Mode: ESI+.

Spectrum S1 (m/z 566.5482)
[282.2785,1.00] [C18H36NO+]
[310.3097,0.90] [C20H40NO+]
[300.2892,0.37] [C18H38NO2+]
[328.3202,0.30] [C20H42NO2+]
[283.2625,0.04] [C18H35O2+]
[311.2932,0.04]
Identity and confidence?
C36H72NO3+; most likely C36H71NO3 as [M+H]+. No structure assigned. Class: Fatty Acyls. Retention 61.5 min.
Possible structures for C36H71NO3 [M+H]+ (probability): N-hexadecanoyl-N-(2-hydroxyethyl)octadecanamide, CCCCCCCCCCCCCCCCCC(=O)N(CCO)C(=O)CCCCCCCCCCCCCCC, p=0.06 | CCCCCCCCCCCCCCCCCC(=O)NCCOC(=O)CCCCCCCCCCCCCCC (in silico), p=0.03 | CCCCCCCCCCCCCCCCCC(=O)OCCNC(=O)CCCCCCCCCCCCCCC (in silico), p=0.03 | something else, p=0.88

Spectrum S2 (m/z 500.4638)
[115.0750,1.00] [C6H11O2+]
[423.4185,0.67] [C28H55O2+ (loss of C2H7NO2)]
[369.3708,0.16] [C24H49O2+]
[262.2530,0.07] [C18H32N+]
[487.5802,0.04]
[139.1113,0.03]
[403.0278,0.03]
[260.8647,0.03]
[233.2188,0.03]
[374.0085,0.03]
[174.8166,0.03]
[396.9510,0.03]
Identity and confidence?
Composition C30H62NO4+; not identified further. Retention 60.4 min.

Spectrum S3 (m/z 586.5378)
[313.2728,1.00] [C19H37O3+]
[551.5055,0.16]
[106.8646,0.12]
[184.0707,0.10]
[527.5096,0.09]
[525.9473,0.09]
[480.9128,0.08]
[95.0851,0.08] [C7H11+]
[149.1194,0.08]
[326.2669,0.08]
[409.1128,0.08]
[121.9054,0.07]
[284.3202,0.07]
[223.2842,0.07]
[564.8428,0.07]
[113.9128,0.06]
Annotation?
DG 16:0_16:0, C35H68O5, [M+NH4]+; diacylglycerol by its class-specific fragments. Retention 60.7 min.

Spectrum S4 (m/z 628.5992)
[264.2680,1.00] [C18H34N+]
[265.2713,0.73]
[262.2525,0.38] [C18H32N+]
[263.2559,0.27]
[282.2785,0.22] [C18H36NO+]
[283.2818,0.16]
[252.2680,0.13] [C17H34N+]
[611.5945,0.08]
[280.2628,0.08] [C18H34NO+]
[253.2715,0.08]
[281.2661,0.05]
[250.2524,0.05] [C17H32N+]
[628.5988,0.04] [precursor]
[95.0854,0.03]
[251.2558,0.03]
[109.1010,0.02]
Best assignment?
Lipid: Cer 42:3;O2 (C42H79NO3, [M+H-H2O]+). Retention 62.1 min.

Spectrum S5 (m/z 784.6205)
[395.3510,1.00] [C25H47O3+]
[184.0728,0.38] [C5H15NO4P+]
[367.3195,0.21] [C23H43O3+]
[390.2755,0.16] [C20H41NO4P+]
[265.2711,0.14]
[292.2993,0.12] [C20H38N+]
[146.9813,0.08]
[266.2746,0.08]
[264.2675,0.07] [C18H34N+]
[321.3140,0.07] [C22H41O+]
[95.0853,0.06] [C7H11+]
[97.1010,0.05] [C7H13+]
[109.1010,0.04] [C8H13+]
[185.0768,0.04]
[418.3058,0.04]
[135.1165,0.04]
[111.1166,0.03]
[123.1165,0.03]
[579.5325,0.03]
[121.1006,0.03]
[310.3092,0.03]
[320.3294,0.02]
[149.1320,0.02]
[339.2878,0.02]
What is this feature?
C45H87NO7P+; most likely C45H86NO7P as [M+H]+. No structure assigned. Retention 62.4 min.

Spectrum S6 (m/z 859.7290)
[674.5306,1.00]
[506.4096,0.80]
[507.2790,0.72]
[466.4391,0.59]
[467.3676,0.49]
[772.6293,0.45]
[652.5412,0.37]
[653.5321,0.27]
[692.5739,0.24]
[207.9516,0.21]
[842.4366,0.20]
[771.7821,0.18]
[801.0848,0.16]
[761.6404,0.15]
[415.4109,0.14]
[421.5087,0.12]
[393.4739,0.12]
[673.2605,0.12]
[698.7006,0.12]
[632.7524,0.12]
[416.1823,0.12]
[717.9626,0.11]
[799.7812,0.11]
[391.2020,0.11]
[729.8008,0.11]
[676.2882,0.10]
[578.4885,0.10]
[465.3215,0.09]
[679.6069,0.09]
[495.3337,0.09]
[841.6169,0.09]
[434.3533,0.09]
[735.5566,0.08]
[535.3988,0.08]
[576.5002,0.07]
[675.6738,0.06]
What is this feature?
Unknown. Retention 61.8 min.

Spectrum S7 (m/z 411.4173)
[411.4181,1.00] [precursor]
[103.0751,0.74] [C5H11O2+]
[97.1009,0.41] [C7H13+]
[95.0853,0.38] [C7H11+]
[135.1163,0.38] [C10H15+]
[117.0906,0.35] [C6H13O2+]
[149.1320,0.34] [C11H17+]
[139.1112,0.33] [C9H15O+]
[121.1008,0.29] [C9H13+]
[125.0956,0.29] [C8H13O+]
[109.1009,0.27] [C8H13+]
[153.1269,0.27] [C10H17O+]
[163.1475,0.26] [C12H19+]
[97.0646,0.20] [C6H9O+]
[229.2154,0.19] [C14H29O2+]
[111.0801,0.19] [C7H11O+]
[215.1996,0.18] [C13H27O2+]
[167.1426,0.18] [C11H19O+]
[201.1840,0.18] [C12H25O2+]
[111.1166,0.18] [C8H15+]
[271.2621,0.17] [C17H35O2+]
[107.0852,0.17] [C8H11+]
[243.2310,0.16] [C15H31O2+]
[101.0595,0.16] [C5H9O2+]
[257.2464,0.15] [C16H33O2+]
[173.1530,0.15] [C10H21O2+]
[177.1631,0.15] [C13H21+]
[285.2779,0.15] [C18H37O2+]
[131.1062,0.14] [C7H15O2+]
[123.1165,0.14] [C9H15+]
[187.1685,0.14] [C11H23O2+]
[93.0697,0.13] [C7H9+]
[181.1581,0.12] [C12H21O+]
[159.1375,0.12] [C9H19O2+]
[115.0750,0.12] [C6H11O2+]
[299.2934,0.11] [C19H39O2+]
Identity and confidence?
C27H55O2+; most likely C27H54O2 as [M+H]+. No structure assigned. Class: Fatty Acyls. Retention 62.6 min.
Possible structures for C27H54O2 [M+H]+ (probability): Methyl hexacosanoate, CCCCCCCCCCCCCCCCCCCCCCCCCC(=O)OC, p=0.33 | 3-methylbutyl docosanoate, CCCCCCCCCCCCCCCCCCCCCC(=O)OCCC(C)C, p=0.03 | something else, p=0.64

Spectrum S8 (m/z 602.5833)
[262.2522,1.00] [C18H32N+]
[280.2625,0.20] [C18H34NO+]
[250.2521,0.12] [C17H32N+]
[340.3565,0.02]
[264.2679,0.02]
What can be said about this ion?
Composition C40H76NO2+; not identified further. Retention 62.2 min.

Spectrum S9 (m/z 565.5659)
[256.2626,1.00] [C16H34NO+]
[282.2784,0.45] [C18H36NO+]
[310.3094,0.28] [C20H40NO+]
[95.0853,0.15] [C7H11+]
[109.1009,0.11] [C8H13+]
[97.1009,0.09] [C7H13+]
[265.2519,0.07] [C18H33O+]
[247.2410,0.07] [C18H31+]
[123.1164,0.05] [C9H15+]
[309.3249,0.05] [C20H41N2+]
[135.1165,0.04]
[281.2938,0.04]
[111.1163,0.03]
[149.1320,0.03]
[114.0913,0.02]
[137.1319,0.02]
[121.1013,0.02]
Best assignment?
C36H73N2O2+; most likely C36H72N2O2 as [M+H]+. No structure assigned. Retention 62.4 min.
Possible structures for C36H72N2O2 [M+H]+ (probability): CCCCCCCCCCCCCCCCCC(=O)NC(C)NC(=O)CCCCCCCCCCCCCCC (in silico), p=0.17 | N-[1-(hexadecanoylamino)butyl]hexadecanamide, CCCCCCCCCCCCCCCC(=O)NC(CCC)NC(=O)CCCCCCCCCCCCCCC, p=0.05 | something else, p=0.78

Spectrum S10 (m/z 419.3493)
[107.0489,1.00] [C7H7O+]
[95.0853,0.11] [C7H11+]
[109.1010,0.10] [C8H13+]
[149.0230,0.09]
[97.0647,0.08] [C6H9O+]
[135.1166,0.08] [C10H15+]
[401.3790,0.07]
[121.1005,0.06] [C9H13+]
[121.0640,0.06] [C8H9O+]
[123.1163,0.05] [C9H15+]
[97.1011,0.04] [C7H13+]
[149.1321,0.04]
[149.0588,0.04]
[93.0694,0.03]
[107.0850,0.03]
[163.1485,0.02]
Best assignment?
C27H47O3+; most likely C27H46O3 as [M+H]+. No structure assigned. Retention 62.1 min.
Possible structures for C27H46O3 [M+H]+ (probability): octadecyl 3-(4-hydroxyphenyl)propanoate, CCCCCCCCCCCCCCCCCCOC(=O)CCc1ccc(O)cc1, p=0.33 | 21-(4-hydroxyphenyl)henicosanoic acid, O=C(O)CCCCCCCCCCCCCCCCCCCCc1ccc(O)cc1, p=0.03 | 3-(4-octadecoxyphenyl)propanoic acid, CCCCCCCCCCCCCCCCCCOc1ccc(CCC(=O)O)cc1, p=0.03 | something else, p=0.61

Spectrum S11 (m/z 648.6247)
[648.6265,1.00] [precursor]
[284.2936,0.17] [C18H38NO+]
[266.2834,0.12] [C18H36N+]
[630.6133,0.09]
[264.2688,0.07] [C18H34N+]
[263.2549,0.06]
[95.0855,0.06] [C7H11+]
[109.1009,0.05] [C8H13+]
[262.2506,0.03]
[184.0724,0.03]
[282.2787,0.02] [C18H36NO+]
[253.7495,0.02]
[146.9061,0.02]
[469.4086,0.02]
[484.4095,0.02]
[172.0069,0.02]
[441.7226,0.02]
[537.4407,0.02]
[477.7826,0.02]
[114.9196,0.02]
[202.8464,0.02]
[160.1163,0.02]
[200.9701,0.02]
[184.8002,0.02]
[192.1726,0.01]
[162.9302,0.01]
Identity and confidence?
Lipid: Cer 42:2;O2 (C42H81NO3, [M+H]+). Retention 61.2 min.

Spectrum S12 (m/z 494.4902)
[284.2939,1.00] [C18H38NO+]
[228.2313,0.96] [C14H30NO+]
[256.2625,0.24] [C16H34NO+]
Best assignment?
Composition C32H64NO2+; not identified further. Retention 62.1 min.
Possible structures for C32H63NO2 [M+H]+ (probability): CCCCCCCCCCCCCCCCCC(=O)NC(=O)CCCCCCCCCCCCC (in silico), p=0.07 | CCCCCCCCCCCCCC=CC(O)C(C)NC(=O)CCCCCCCCCCCCC (in silico), p=0.06 | something else, p=0.87

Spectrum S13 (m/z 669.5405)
[311.2360,1.00] [C22H31O+]
[669.5427,0.96] [precursor]
[341.3037,0.75] [C21H41O3+]
[293.2251,0.48] [C22H29+]
[269.2257,0.18] [C20H29+]
[227.1790,0.16] [C17H23+]
[283.2413,0.14] [C21H31+]
[213.1631,0.13] [C16H21+]
[385.2719,0.12] [C25H37O3+]
[159.1163,0.09] [C12H15+]
[199.1471,0.09] [C15H19+]
[95.0853,0.08] [C7H11+]
[185.1317,0.08] [C14H17+]
[173.1318,0.07] [C13H17+]
[109.1010,0.07] [C8H13+]
[161.1319,0.07] [C12H17+]
[121.1009,0.07] [C9H13+]
[171.1163,0.07] [C13H15+]
[211.1474,0.07] [C16H19+]
[175.1472,0.07] [C13H19+]
[131.0851,0.06] [C10H11+]
[215.1779,0.06] [C16H23+]
[283.2048,0.06] [C20H27O+]
[201.1633,0.06] [C15H21+]
[145.1007,0.06] [C11H13+]
[133.1008,0.06] [C10H13+]
[93.0698,0.05]
[119.0851,0.05] [C9H11+]
[123.1165,0.05] [C9H15+]
[135.1164,0.05] [C10H15+]
[225.1635,0.05] [C17H21+]
[223.1474,0.05] [C17H19+]
[237.1624,0.04] [C18H21+]
[187.1472,0.04] [C14H19+]
[329.2435,0.04]
[157.1004,0.04] [C12H13+]
Annotation?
DG 18:0_22:6, C43H72O5, [M+H]+ (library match). Chain lengths come from the fragments; sn-positions and double-bond positions are open. Retention 60.9 min.

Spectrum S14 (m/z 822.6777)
[264.2678,1.00] [C18H34N+]
[252.2677,0.18] [C17H34N+]
[642.6166,0.12] [C43H80NO2+]
[282.2783,0.10] [C18H36NO+]
[278.2834,0.06] [C19H36N+]
[644.6320,0.06] [C43H82NO2+]
[266.2834,0.03]
[630.6154,0.03]
[660.6273,0.03]
[95.0853,0.02]
[184.0726,0.02]
Best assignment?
Level 3: HexCer 18:1;O2/25:2 | C49H91NO8 | [M+H]+. Retention 61.7 min.

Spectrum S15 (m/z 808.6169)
[417.3347,1.00] [C27H45O3+]
[392.2910,0.22] [C20H43NO4P+]
[184.0726,0.19] [C5H15NO4P+]
[262.2520,0.14] [C18H32N+]
[294.3142,0.13] [C20H40N+]
[95.0853,0.08] [C7H11+]
[121.1008,0.08] [C9H13+]
[109.1008,0.05] [C8H13+]
[93.0696,0.05] [C7H9+]
[135.1164,0.04] [C10H15+]
[107.0852,0.04] [C8H11+]
[105.0696,0.04]
[264.2675,0.04]
[119.0850,0.03]
[133.1007,0.03]
[91.0540,0.02]
[131.0848,0.02]
[312.3245,0.02]
[147.1162,0.02]
What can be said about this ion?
Composition C47H87NO7P+; not identified further. Class: Glycerophospholipids. Retention 61.6 min.

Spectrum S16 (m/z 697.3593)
[311.2931,1.00]
[340.0023,0.24]
[95.0848,0.18] [C7H11+]
[312.2976,0.16]
[97.1005,0.15] [C7H13+]
[109.1008,0.13] [C8H13+]
[599.4927,0.09]
[123.1165,0.08] [C9H15+]
[111.1168,0.06] [C8H15+]
[532.0886,0.05]
[684.0120,0.05]
[515.2872,0.05]
[104.0091,0.05]
[152.0548,0.05]
[272.9963,0.05]
[364.4368,0.05]
Which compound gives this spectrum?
Ion C38H46FN8O4+; neutral C38H45FN8O4, RDBE 20; structure open. Retention 60.0 min.

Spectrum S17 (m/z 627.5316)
[627.5327,1.00] [precursor]
[341.3036,0.91] [C21H41O3+]
[287.2360,0.54] [C20H31O+]
[95.0853,0.49] [C7H11+]
[269.2254,0.47] [C20H29+]
[109.1009,0.32] [C8H13+]
[105.0695,0.31] [C8H9+]
[119.0852,0.25] [C9H11+]
[131.0851,0.22] [C10H11+]
[133.1008,0.21] [C10H13+]
[97.1009,0.19] [C7H13+]
[203.1787,0.18] [C15H23+]
[123.1164,0.18] [C9H15+]
[91.0540,0.17] [C7H7+]
[145.1005,0.15] [C11H13+]
[189.1630,0.15] [C14H21+]
[185.1316,0.15] [C14H17+]
[117.0695,0.14] [C9H9+]
[171.1161,0.14] [C13H15+]
[157.1005,0.14] [C12H13+]
[161.0954,0.13] [C11H13O+]
[121.1007,0.13] [C9H13+]
[147.1163,0.12] [C11H15+]
[175.1474,0.12] [C13H19+]
[243.2099,0.12] [C18H27+]
[175.1111,0.12] [C12H15O+]
[111.1166,0.12] [C8H15+]
[161.1319,0.11] [C12H17+]
[93.0696,0.11] [C7H9+]
[395.3141,0.10] [C24H43O4+]
[199.1471,0.10] [C15H19+]
[137.1320,0.09] [C10H17+]
[267.2672,0.09] [C18H35O+]
[135.1162,0.08] [C10H15+]
[107.0853,0.08] [C8H11+]
[213.1631,0.08] [C16H21+]
Identity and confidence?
C41H71O4+; most likely C41H72O5 as [M+H-H2O]+. No structure assigned. Retention 61.5 min.

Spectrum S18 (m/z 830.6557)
[787.5272,1.00]
[184.1493,0.60]
[689.6401,0.53] [C45H85O4+]
[474.8580,0.14]
[445.3445,0.13]
[673.5162,0.13] [C38H74O7P+]
[664.9181,0.11]
[812.8684,0.10]
[634.7251,0.10]
[707.6652,0.10]
[772.7977,0.09]
[729.6113,0.07] [C43H86O6P+]
[650.2121,0.07]
[503.5338,0.06]
[819.8529,0.06]
[586.7255,0.04]
[572.7129,0.04]
Annotation?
Lipid: PE 42:1 (C47H92NO8P, [M+H]+). Retention 61.7 min.

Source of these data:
Species: Mus musculus
Instrument: LTQ Orbitrap Velos
Sample metadata: method: LC-MS/MS lipidomics, positive mode, C18 150 mm; extract: MPLEx chloroform/methanol, lipid phase; material: brain cortex; strain: C57BL/6J; treatment: West Nile virus E218A mutant; time: 1 days
Study: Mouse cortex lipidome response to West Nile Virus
Keywords: omics, lipidomics, WNV
